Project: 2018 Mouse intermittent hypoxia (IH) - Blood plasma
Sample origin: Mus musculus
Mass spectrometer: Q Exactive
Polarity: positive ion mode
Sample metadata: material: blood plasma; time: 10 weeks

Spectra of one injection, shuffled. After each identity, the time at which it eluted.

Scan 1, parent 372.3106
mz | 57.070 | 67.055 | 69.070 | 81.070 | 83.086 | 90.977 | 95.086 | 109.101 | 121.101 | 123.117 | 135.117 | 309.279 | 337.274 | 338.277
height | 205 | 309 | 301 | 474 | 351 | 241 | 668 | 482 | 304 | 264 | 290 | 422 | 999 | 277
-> Composition C21H42NO4+; not identified further. RT 324 s.
Assigned peaks: m/z 57.070 C4H9+; m/z 67.055 C5H7+; m/z 69.070 C5H9+; m/z 81.070 C6H9+; m/z 83.086 C6H11+; m/z 95.086 C7H11+; m/z 109.101 C8H13+; m/z 121.101 C9H13+; m/z 123.117 C9H15+; m/z 135.117 C10H15+; m/z 309.279 C20H37O2+ (CH5NO2 lost); m/z 337.274 C21H37O3+ (H2O + NH3 lost)

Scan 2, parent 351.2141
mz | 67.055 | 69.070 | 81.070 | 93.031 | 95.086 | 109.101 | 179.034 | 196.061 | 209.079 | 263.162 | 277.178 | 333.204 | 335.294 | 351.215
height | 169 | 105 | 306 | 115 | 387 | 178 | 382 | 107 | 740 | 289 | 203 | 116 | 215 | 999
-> Likely formula C18H32O5 ([M+Na]+, ion C18H32NaO5+). RT 296 s.
Assigned peaks: m/z 67.055 C5H7+; m/z 69.070 C5H9+; m/z 81.070 C6H9+; m/z 93.031 C4H6NaO+; m/z 95.086 C7H11+; m/z 109.101 C8H13+; m/z 209.079 C9H14NaO4+; m/z 263.162 C14H24NaO3+ (C4H8O2 lost); m/z 277.178 C15H26NaO3+ (C3H6O2 lost); m/z 333.204 C18H30NaO4+ (H2O lost); m/z 351.215 C18H32NaO5+ (precursor)

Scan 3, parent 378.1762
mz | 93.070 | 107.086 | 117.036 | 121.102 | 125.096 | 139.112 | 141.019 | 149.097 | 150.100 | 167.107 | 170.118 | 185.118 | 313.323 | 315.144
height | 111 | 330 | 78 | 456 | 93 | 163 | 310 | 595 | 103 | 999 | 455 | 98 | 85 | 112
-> Composition C16H28NO9+; not identified further. RT 121 s.
Assigned peaks: m/z 93.070 C7H9+; m/z 107.086 C8H11+; m/z 121.102 C9H13+; m/z 125.096 C8H13O+; m/z 139.112 C9H15O+; m/z 141.019 C6H5O4+; m/z 149.097 C10H13O+; m/z 167.107 C10H15O2+; m/z 170.118 C9H16NO2+; m/z 185.118 C10H17O3+; m/z 315.144 C15H23O7+ (CH5NO2 lost)

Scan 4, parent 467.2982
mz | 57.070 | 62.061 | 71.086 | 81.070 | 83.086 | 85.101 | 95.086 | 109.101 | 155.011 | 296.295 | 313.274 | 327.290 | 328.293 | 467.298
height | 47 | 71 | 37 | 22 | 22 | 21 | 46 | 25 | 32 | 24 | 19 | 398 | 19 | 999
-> Likely formula C24H44O7 ([M+Na]+, ion C24H44NaO7+). This ion alone may not settle the call. RT 311 s.
Assigned peaks: m/z 57.070 C4H9+; m/z 71.086 C5H11+; m/z 81.070 C6H9+; m/z 83.086 C6H11+; m/z 85.101 C6H13+; m/z 95.086 C7H11+; m/z 109.101 C8H13+; m/z 313.274 C19H37O3+; m/z 327.290 C20H39O3+; m/z 467.298 C24H44NaO7+ (precursor)

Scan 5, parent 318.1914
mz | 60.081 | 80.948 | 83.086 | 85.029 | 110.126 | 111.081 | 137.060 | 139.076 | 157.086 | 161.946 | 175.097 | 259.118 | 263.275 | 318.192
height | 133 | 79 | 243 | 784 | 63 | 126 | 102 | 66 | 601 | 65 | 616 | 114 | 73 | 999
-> CAR 8:1;O2, C15H27NO6, [M+H]+; acylcarnitine by its class-specific fragments. Only the carbons, unsaturation and extra oxygens of the chain are known. RT 115 s.
Assigned peaks: m/z 60.081 C3H10N+; m/z 83.086 C6H11+; m/z 85.029 C4H5O2+; m/z 111.081 C7H11O+; m/z 137.060 C8H9O2+; m/z 139.076 C8H11O2+; m/z 157.086 C8H13O3+; m/z 175.097 C8H15O4+; m/z 259.118 C12H19O6+ (C3H9N lost); m/z 318.192 C15H28NO6+ (precursor)

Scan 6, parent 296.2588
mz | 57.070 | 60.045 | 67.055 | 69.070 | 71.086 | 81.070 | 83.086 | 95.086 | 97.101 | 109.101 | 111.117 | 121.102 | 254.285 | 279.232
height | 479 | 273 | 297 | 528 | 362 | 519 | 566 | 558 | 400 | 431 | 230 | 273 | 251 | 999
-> Composition C18H34NO2+; not identified further. RT 310 s.
Assigned peaks: m/z 57.070 C4H9+; m/z 67.055 C5H7+; m/z 69.070 C5H9+; m/z 71.086 C5H11+; m/z 81.070 C6H9+; m/z 83.086 C6H11+; m/z 95.086 C7H11+; m/z 97.101 C7H13+; m/z 109.101 C8H13+; m/z 111.117 C8H15+; m/z 121.102 C9H13+; m/z 279.232 C18H31O2+ (NH3 lost)

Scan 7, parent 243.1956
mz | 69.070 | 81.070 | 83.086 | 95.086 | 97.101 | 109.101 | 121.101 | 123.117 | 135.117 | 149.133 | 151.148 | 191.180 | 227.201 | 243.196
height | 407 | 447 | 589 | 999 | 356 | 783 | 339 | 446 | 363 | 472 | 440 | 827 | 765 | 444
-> Composition C14H27O3+; not identified further. RT 288 s.
Assigned peaks: m/z 69.070 C5H9+; m/z 81.070 C6H9+; m/z 83.086 C6H11+; m/z 95.086 C7H11+; m/z 97.101 C7H13+; m/z 109.101 C8H13+; m/z 121.101 C9H13+; m/z 123.117 C9H15+; m/z 149.133 C11H17+ (C3H10O3 lost); m/z 151.148 C11H19+ (C3H8O3 lost); m/z 243.196 C14H27O3+ (precursor)

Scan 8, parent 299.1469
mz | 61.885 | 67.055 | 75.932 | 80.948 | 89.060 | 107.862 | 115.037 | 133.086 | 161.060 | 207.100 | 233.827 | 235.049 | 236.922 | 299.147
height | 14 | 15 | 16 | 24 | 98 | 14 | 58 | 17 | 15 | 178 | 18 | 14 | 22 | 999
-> Likely formula C13H24O6 ([M+Na]+, ion C13H24NaO6+). RT 104 s.
Assigned peaks: m/z 67.055 C5H7+; m/z 89.060 C4H9O2+; m/z 115.037 C3H8NaO3+; m/z 133.086 C6H13O3+; m/z 161.060 C10H9O2+; m/z 207.100 C10H16NaO3+ (C3H8O3 lost); m/z 299.147 C13H24NaO6+ (precursor)

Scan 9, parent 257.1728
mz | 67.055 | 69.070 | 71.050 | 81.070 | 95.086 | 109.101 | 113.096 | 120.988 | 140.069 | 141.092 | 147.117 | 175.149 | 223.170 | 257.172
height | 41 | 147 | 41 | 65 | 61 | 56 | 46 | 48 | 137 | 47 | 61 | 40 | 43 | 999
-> Likely formula C12H26O4 ([M+Na]+, ion C12H26NaO4+). Class: Organooxygen compounds. This ion alone may not settle the call. RT 226 s.
Assigned peaks: m/z 67.055 C5H7+; m/z 69.070 C5H9+; m/z 71.050 C4H7O+; m/z 81.070 C6H9+; m/z 95.086 C7H11+; m/z 109.101 C8H13+; m/z 113.096 C7H13O+; m/z 141.092 C8H13O2+; m/z 147.117 C11H15+; m/z 257.172 C12H26NaO4+ (precursor)

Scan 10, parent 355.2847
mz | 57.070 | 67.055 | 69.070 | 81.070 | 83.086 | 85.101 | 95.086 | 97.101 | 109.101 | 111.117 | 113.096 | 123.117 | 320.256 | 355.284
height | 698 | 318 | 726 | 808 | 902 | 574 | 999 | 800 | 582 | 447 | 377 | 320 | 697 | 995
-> Composition C21H39O4+; not identified further. RT 317 s.
Assigned peaks: m/z 57.070 C4H9+; m/z 67.055 C5H7+; m/z 69.070 C5H9+; m/z 81.070 C6H9+; m/z 83.086 C6H11+; m/z 85.101 C6H13+; m/z 95.086 C7H11+; m/z 97.101 C7H13+; m/z 109.101 C8H13+; m/z 111.117 C8H15+; m/z 113.096 C7H13O+; m/z 123.117 C9H15+; m/z 355.284 C21H39O4+ (precursor)

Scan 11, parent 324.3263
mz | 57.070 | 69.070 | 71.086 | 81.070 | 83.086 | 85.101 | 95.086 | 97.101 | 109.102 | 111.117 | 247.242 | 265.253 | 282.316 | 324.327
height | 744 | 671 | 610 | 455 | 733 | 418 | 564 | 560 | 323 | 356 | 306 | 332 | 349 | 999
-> Composition C21H42NO+; not identified further. RT 322 s.
Assigned peaks: m/z 57.070 C4H9+; m/z 69.070 C5H9+; m/z 71.086 C5H11+; m/z 81.070 C6H9+; m/z 83.086 C6H11+; m/z 85.101 C6H13+; m/z 95.086 C7H11+; m/z 97.101 C7H13+; m/z 109.102 C8H13+; m/z 111.117 C8H15+; m/z 247.242 C18H31+ (C3H11NO lost); m/z 265.253 C18H33O+ (C3H9N lost); m/z 282.316 C19H40N+ (C2H2O lost); m/z 324.327 C21H42NO+ (precursor)

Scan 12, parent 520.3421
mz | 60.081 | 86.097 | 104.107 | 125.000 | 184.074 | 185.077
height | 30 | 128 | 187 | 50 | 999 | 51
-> Fragments are those of a lysophosphatidylcholine. Mass fits LPC 18:2, C26H50NO7P, as [M+H]+. Double-bond position and branching are not determined. RT 300 s.
Assigned peaks: m/z 86.097 C5H12N+; m/z 104.107 C5H14NO+; m/z 125.000 C2H6O4P+; m/z 184.074 C5H15NO4P+

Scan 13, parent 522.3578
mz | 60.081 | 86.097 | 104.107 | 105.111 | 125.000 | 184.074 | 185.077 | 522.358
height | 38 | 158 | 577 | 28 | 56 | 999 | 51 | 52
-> lysophosphatidylcholine; LPC 18:1; C26H52NO7P; [M+H]+. RT 312 s.
Assigned peaks: m/z 86.097 C5H12N+; m/z 104.107 C5H14NO+; m/z 125.000 C2H6O4P+; m/z 184.074 C5H15NO4P+; m/z 522.358 C26H53NO7P+ (precursor)

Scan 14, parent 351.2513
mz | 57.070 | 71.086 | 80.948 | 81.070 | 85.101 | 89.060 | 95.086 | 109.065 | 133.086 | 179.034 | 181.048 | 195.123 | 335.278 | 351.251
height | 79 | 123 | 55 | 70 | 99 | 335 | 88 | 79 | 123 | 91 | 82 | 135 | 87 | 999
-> Likely formula C19H36O4 ([M+Na]+, ion C19H36NaO4+). RT 312 s.
Assigned peaks: m/z 57.070 C4H9+; m/z 71.086 C5H11+; m/z 81.070 C6H9+; m/z 85.101 C6H13+; m/z 95.086 C7H11+; m/z 109.065 C7H9O+; m/z 181.048 C7H10NaO4+; m/z 351.251 C19H36NaO4+ (precursor)

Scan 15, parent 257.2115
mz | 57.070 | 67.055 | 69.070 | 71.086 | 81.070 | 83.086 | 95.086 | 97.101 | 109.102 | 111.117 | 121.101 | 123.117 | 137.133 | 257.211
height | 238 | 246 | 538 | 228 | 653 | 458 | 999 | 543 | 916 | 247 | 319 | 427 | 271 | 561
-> Composition C15H29O3+; not identified further. RT 301 s.
Assigned peaks: m/z 57.070 C4H9+; m/z 67.055 C5H7+; m/z 69.070 C5H9+; m/z 71.086 C5H11+; m/z 81.070 C6H9+; m/z 83.086 C6H11+; m/z 95.086 C7H11+; m/z 97.101 C7H13+; m/z 109.102 C8H13+; m/z 111.117 C8H15+; m/z 121.101 C9H13+; m/z 123.117 C9H15+; m/z 137.133 C10H17+; m/z 257.211 C15H29O3+ (precursor)

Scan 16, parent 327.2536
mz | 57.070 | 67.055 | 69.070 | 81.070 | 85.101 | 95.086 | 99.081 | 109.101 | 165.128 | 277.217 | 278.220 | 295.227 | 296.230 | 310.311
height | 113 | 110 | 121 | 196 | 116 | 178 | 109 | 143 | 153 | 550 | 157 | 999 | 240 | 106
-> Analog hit: FA 18:1;O methyl ester | [M+H-H2O]+ | delta +31.9898 | +O2. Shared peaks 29, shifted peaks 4. Ion formula C19H35O4+. Treat the relationship as a lead only. RT 322 s.
Assigned peaks: m/z 57.070 C4H9+; m/z 67.055 C5H7+; m/z 69.070 C5H9+; m/z 81.070 C6H9+; m/z 85.101 C6H13+; m/z 95.086 C7H11+; m/z 109.101 C8H13+; m/z 165.128 C11H17O+; m/z 277.217 C18H29O2+ (CH6O2 lost); m/z 295.227 C18H31O3+ (CH4O lost)

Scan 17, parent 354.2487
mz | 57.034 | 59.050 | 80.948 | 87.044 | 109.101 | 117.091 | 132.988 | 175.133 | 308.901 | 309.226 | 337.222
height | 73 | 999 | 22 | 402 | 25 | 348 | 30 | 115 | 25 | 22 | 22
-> Likely formula C16H32O7 ([M+NH4]+, ion C16H36NO7+). RT 205 s.
Assigned peaks: m/z 57.034 C3H5O+; m/z 59.050 C3H7O+; m/z 87.044 C4H7O2+; m/z 117.091 C6H13O2+; m/z 175.133 C9H19O3+
Possible structures for C16H32O7 [M+NH4]+ (probability): CC(O)COC(C)COC(C)COC(C)COC(C)COC=O (in silico) (11%); CC(COC(C)COC(C)COC(C)COC(C)CO)OC=O (in silico) (5%); not listed (84%)

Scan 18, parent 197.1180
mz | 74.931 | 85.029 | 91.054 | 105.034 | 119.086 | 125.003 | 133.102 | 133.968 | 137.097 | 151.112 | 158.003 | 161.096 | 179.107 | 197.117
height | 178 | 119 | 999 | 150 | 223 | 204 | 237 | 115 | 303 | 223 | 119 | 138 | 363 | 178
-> Composition C11H17O3+; not identified further. RT 140 s.
Assigned peaks: m/z 85.029 C4H5O2+; m/z 91.054 C7H7+; m/z 105.034 C7H5O+ (C4H12O2 lost); m/z 119.086 C9H11+ (C2H6O3 lost); m/z 133.102 C10H13+ (CH2O2 + H2O lost); m/z 137.097 C9H13O+ (C2H4O2 lost); m/z 151.112 C10H15O+ (CH2O2 lost); m/z 161.096 C11H13O+ (2 H2O lost); m/z 179.107 C11H15O2+ (H2O lost); m/z 197.117 C11H17O3+ (precursor)

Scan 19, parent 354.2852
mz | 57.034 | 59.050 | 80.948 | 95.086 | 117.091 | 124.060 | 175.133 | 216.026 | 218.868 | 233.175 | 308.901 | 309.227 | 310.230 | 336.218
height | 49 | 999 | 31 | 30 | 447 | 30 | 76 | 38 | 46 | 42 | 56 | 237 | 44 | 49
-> Likely formula C17H36O6 ([M+NH4]+, ion C17H40NO6+). Class: Organooxygen compounds. RT 169 s.
Assigned peaks: m/z 57.034 C3H5O+; m/z 59.050 C3H7O+; m/z 117.091 C6H13O2+; m/z 175.133 C9H19O3+; m/z 309.227 C15H33O6+ (C2H7N lost)
Possible structures for C17H36O6 [M+NH4]+ (probability): CCOCC(C)OCC(C)OCC(C)OCC(C)OCC(C)O (46%); CCOC(C)COC(C)COC(C)COC(C)COC(C)CO (29%); not listed (25%)

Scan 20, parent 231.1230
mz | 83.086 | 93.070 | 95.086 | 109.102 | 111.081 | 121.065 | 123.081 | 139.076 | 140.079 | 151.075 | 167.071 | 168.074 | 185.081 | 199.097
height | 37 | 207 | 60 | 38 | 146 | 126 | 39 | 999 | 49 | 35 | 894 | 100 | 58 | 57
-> Likely formula C11H18O5 ([M+H]+, ion C11H19O5+). RT 186 s.
Assigned peaks: m/z 93.070 C7H9+; m/z 95.086 C7H11+; m/z 111.081 C7H11O+; m/z 121.065 C8H9O+; m/z 139.076 C8H11O2+ (C3H8O3 lost); m/z 167.071 C9H11O3+ (C2H8O2 lost); m/z 185.081 C9H13O4+ (C2H6O lost); m/z 199.097 C10H15O4+ (CH4O lost)
Possible structures for C11H18O5 [M+H]+ (probability): dimethyl 4-oxononanedioate, COC(=O)CCCCC(=O)CCC(=O)OC (18%); not listed (82%)

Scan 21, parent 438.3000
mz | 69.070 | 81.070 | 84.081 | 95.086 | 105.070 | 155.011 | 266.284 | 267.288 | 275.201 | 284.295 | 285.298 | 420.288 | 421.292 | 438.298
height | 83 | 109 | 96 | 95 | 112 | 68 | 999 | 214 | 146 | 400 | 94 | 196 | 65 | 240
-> C21H44NO6P, [M+H]+: LPE O-16:1 or an isomer (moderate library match). Class: ether lysophosphatidylethanolamine. RT 312 s.
Assigned peaks: m/z 81.070 C6H9+; m/z 84.081 C5H10N+; m/z 95.086 C7H11+; m/z 155.011 C3H8O5P+; m/z 266.284 C18H36N+; m/z 284.295 C18H38NO+; m/z 420.288 C21H43NO5P+ (H2O lost); m/z 438.298 C21H45NO6P+ (precursor)

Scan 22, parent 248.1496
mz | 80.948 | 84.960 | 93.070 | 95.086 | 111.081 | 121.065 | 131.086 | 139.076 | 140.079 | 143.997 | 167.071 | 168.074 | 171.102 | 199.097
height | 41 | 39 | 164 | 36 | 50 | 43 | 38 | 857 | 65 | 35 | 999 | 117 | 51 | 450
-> Likely formula C11H18O5 ([M+NH4]+, ion C11H22NO5+). Class: Keto acids and derivatives. RT 186 s.
Assigned peaks: m/z 93.070 C7H9+; m/z 111.081 C7H11O+; m/z 121.065 C8H9O+; m/z 139.076 C8H11O2+; m/z 167.071 C9H11O3+ (C2H11NO2 lost); m/z 171.102 C9H15O3+ (C2H7NO2 lost); m/z 199.097 C10H15O4+ (CH7NO lost)

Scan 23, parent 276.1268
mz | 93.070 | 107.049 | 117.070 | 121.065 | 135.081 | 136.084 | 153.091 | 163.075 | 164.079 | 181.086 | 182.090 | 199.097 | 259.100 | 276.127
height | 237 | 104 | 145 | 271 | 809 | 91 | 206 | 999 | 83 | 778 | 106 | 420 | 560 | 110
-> Composition C12H22NO4S+; not identified further. RT 124 s.
Assigned peaks: m/z 93.070 C7H9+; m/z 107.049 C7H7O+; m/z 117.070 C9H9+; m/z 121.065 C8H9O+; m/z 135.081 C9H11O+; m/z 153.091 C9H13O2+; m/z 163.075 C10H11O2+; m/z 181.086 C10H13O3+ (C2H9NOS lost); m/z 199.097 C10H15O4+ (C2H7NS lost); m/z 259.100 C12H19O4S+ (NH3 lost); m/z 276.127 C12H22NO4S+ (precursor)

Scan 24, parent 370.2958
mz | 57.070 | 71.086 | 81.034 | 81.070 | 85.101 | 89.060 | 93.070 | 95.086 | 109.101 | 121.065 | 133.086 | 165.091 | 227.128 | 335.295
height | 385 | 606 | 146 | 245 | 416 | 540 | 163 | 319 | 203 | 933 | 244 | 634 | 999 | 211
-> Likely formula C21H36O4 ([M+NH4]+, ion C21H40NO4+). Class: Phenol ethers. RT 324 s.
Assigned peaks: m/z 57.070 C4H9+; m/z 71.086 C5H11+; m/z 81.034 C5H5O+; m/z 81.070 C6H9+; m/z 85.101 C6H13+; m/z 93.070 C7H9+; m/z 95.086 C7H11+; m/z 109.101 C8H13+; m/z 121.065 C8H9O+; m/z 165.091 C10H13O2+; m/z 227.128 C12H19O4+
Possible structures for C21H36O4 [M+NH4]+ (probability): CCCCCCC(C)(C)c1ccc(OCCOCCOCCO)cc1 (30%); not listed (70%)

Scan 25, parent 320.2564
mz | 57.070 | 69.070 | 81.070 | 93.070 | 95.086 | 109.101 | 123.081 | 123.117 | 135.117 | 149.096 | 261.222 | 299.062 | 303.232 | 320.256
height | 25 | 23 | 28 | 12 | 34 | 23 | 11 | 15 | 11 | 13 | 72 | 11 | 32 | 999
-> Composition C18H35NNaO2+; not identified further. This ion alone may not settle the call. RT 318 s.
Assigned peaks: m/z 57.070 C4H9+; m/z 69.070 C5H9+; m/z 81.070 C6H9+; m/z 93.070 C7H9+; m/z 95.086 C7H11+; m/z 109.101 C8H13+; m/z 123.081 C8H11O+; m/z 123.117 C9H15+; m/z 135.117 C10H15+; m/z 149.096 C10H13O+; m/z 261.222 C18H29O+ (H6NNaO lost); m/z 320.256 C18H35NNaO2+ (precursor)

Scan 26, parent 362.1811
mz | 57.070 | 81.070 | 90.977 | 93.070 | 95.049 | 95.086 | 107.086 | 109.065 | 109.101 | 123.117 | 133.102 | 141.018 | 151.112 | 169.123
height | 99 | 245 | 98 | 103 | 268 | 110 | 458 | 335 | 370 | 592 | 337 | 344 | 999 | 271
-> Likely formula C16H24O8 ([M+NH4]+, ion C16H28NO8+). RT 152 s.
Assigned peaks: m/z 57.070 C4H9+; m/z 81.070 C6H9+; m/z 93.070 C7H9+; m/z 95.049 C6H7O+; m/z 95.086 C7H11+; m/z 107.086 C8H11+; m/z 109.065 C7H9O+; m/z 109.101 C8H13+; m/z 123.117 C9H15+; m/z 133.102 C10H13+; m/z 141.018 C6H5O4+; m/z 151.112 C10H15O+; m/z 169.123 C10H17O2+

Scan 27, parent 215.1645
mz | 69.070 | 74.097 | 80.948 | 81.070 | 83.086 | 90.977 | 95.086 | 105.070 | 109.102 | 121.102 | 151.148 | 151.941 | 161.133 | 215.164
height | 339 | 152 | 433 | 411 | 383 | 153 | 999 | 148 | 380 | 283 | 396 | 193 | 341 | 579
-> Likely formula C12H22O3 ([M+H]+, ion C12H23O3+). RT 243 s.
Assigned peaks: m/z 69.070 C5H9+; m/z 81.070 C6H9+; m/z 83.086 C6H11+; m/z 95.086 C7H11+; m/z 105.070 C8H9+; m/z 109.102 C8H13+; m/z 121.102 C9H13+ (C3H10O3 lost); m/z 151.148 C11H19+ (CH2O2 + H2O lost); m/z 161.133 C12H17+ (3 H2O lost); m/z 215.164 C12H23O3+ (precursor)
Possible structures for C12H22O3 [M+H]+ (probability): 11-Oxododecanoic acid, CC(=O)CCCCCCCCCC(=O)O (10%); not listed (90%)

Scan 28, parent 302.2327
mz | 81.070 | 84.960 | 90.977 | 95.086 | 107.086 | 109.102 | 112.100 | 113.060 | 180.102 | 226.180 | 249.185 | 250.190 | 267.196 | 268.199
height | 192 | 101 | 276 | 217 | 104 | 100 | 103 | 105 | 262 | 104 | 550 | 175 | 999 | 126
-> Likely formula C16H28O4 ([M+NH4]+, ion C16H32NO4+). RT 269 s.
Assigned peaks: m/z 81.070 C6H9+; m/z 95.086 C7H11+; m/z 107.086 C8H11+; m/z 109.102 C8H13+; m/z 113.060 C6H9O2+; m/z 226.180 C13H24NO2+ (C3H8O2 lost); m/z 249.185 C16H25O2+ (2 H2O + NH3 lost); m/z 267.196 C16H27O3+ (H2O + NH3 lost)

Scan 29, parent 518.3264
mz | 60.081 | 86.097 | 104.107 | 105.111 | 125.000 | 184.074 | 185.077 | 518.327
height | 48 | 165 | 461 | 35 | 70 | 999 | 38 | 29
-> Lipid: LPC 18:3 (C26H48NO7P, [M+H]+). RT 293 s.
Assigned peaks: m/z 60.081 C3H10N+; m/z 86.097 C5H12N+; m/z 104.107 C5H14NO+; m/z 125.000 C2H6O4P+; m/z 184.074 C5H15NO4P+; m/z 518.327 C26H49NO7P+ (precursor)
